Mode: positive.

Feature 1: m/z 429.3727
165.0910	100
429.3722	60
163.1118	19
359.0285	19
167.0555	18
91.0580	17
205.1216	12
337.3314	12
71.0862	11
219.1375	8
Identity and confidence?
Tentative composition C29H49O2+. Confidence 0.58. RT = 36 s.
Fragment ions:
429.3722: C29H49O2+ (precursor)
219.1375: C14H19O2+
205.1216: C13H17O2+
165.0910: C10H13O2+
163.1118: C11H15O+
71.0862: C5H11+

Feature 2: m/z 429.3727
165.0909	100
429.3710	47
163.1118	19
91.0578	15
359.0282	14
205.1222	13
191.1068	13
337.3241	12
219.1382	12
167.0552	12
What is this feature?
The ion is C29H49O2+. Confidence 0.95. RT = 38 s.
Fragment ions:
429.3710: C29H49O2+ (precursor)
219.1382: C14H19O2+
205.1222: C13H17O2+
191.1068: C12H15O2+
165.0909: C10H13O2+
163.1118: C11H15O+

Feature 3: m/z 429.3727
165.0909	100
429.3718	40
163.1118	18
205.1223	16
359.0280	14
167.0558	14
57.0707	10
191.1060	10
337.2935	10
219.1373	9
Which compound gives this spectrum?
The ion is C29H49O2+. Confidence 0.98. RT = 38 s.
Fragment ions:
429.3718: C29H49O2+ (precursor)
219.1373: C14H19O2+
205.1223: C13H17O2+
191.1060: C12H15O2+
165.0909: C10H13O2+
163.1118: C11H15O+
57.0707: C4H9+

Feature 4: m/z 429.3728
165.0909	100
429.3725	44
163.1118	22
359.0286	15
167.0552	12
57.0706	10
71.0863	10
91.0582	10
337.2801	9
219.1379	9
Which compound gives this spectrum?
The ion is C29H49O2+. Confidence 0.99. RT = 42 s.
Fragment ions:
429.3725: C29H49O2+ (precursor)
219.1379: C14H19O2+
165.0909: C10H13O2+
163.1118: C11H15O+
71.0863: C5H11+
57.0706: C4H9+

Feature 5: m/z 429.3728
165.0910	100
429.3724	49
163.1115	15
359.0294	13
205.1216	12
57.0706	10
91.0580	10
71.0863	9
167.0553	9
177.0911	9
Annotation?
The ion is C29H49O2+. Confidence 0.93. RT = 43 s.
Fragment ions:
429.3724: C29H49O2+ (precursor)
205.1216: C13H17O2+
177.0911: C11H13O2+
165.0910: C10H13O2+
163.1115: C11H15O+
71.0863: C5H11+
57.0706: C4H9+

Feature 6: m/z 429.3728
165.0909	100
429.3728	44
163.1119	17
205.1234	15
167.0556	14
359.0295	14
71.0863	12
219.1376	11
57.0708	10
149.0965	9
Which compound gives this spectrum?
The ion is C29H49O2+. Class: Prenol lipids. Confidence 0.99. RT = 44 s.
Chance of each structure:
Cc1c(C)c2c(c(C)c1O)C=CC(C)(CCCC(C)CCCC(C)CCCC(C)C)O2 as [M+H]+: 0.12
Tocopherylquinone, CC1=C(C)C(=O)C(CCC(C)(O)CCCC(C)CCCC(C)CCCC(C)C)=C(C)C1=O as [M+H-H2O]+: 0.09
Cc1c(C)c2c(c(C)c1O)CCC(C)(CCCC(C)CCCC(C)CCCC(C)(C)O)O2 as [M+H-H2O]+: 0.04
13-hydroxy-alpha-tocopherol, Cc1c(C)c2c(c(C)c1O)CCC(C)(CCCC(C)CCCC(C)CCCC(C)CO)O2 as [M+H-H2O]+: 0.03
none of these: 0.72
Fragment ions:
429.3728: C29H49O2+ (precursor)
219.1376: C14H19O2+
205.1234: C13H17O2+
165.0909: C10H13O2+
163.1119: C11H15O+
149.0965: C10H13O+
71.0863: C5H11+
57.0708: C4H9+

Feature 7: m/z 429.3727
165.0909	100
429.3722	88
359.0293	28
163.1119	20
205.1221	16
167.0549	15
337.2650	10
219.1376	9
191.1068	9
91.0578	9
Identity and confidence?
The ion is C29H49O2+. Confidence 0.99. RT = 45 s.
Fragment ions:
429.3722: C29H49O2+ (precursor)
219.1376: C14H19O2+
205.1221: C13H17O2+
191.1068: C12H15O2+
165.0909: C10H13O2+
163.1119: C11H15O+

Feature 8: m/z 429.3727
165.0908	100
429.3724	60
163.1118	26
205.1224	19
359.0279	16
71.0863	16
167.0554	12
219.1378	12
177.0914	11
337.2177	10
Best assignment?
The ion is C29H49O2+. Class: Prenol lipids. Confidence 0.98. RT = 46 s.
Chance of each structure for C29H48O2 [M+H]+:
Cc1c(C)c2c(c(C)c1O)CCC(C)(C=CCC(C)CCCC(C)CCCC(C)C)O2: 0.26
none of these: 0.74
Fragment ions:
429.3724: C29H49O2+ (precursor)
219.1378: C14H19O2+
205.1224: C13H17O2+
177.0914: C11H13O2+
165.0908: C10H13O2+
163.1118: C11H15O+
71.0863: C5H11+

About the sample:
Sample origin: Persea americana
Instrument: Orbitrap Fusion
Sample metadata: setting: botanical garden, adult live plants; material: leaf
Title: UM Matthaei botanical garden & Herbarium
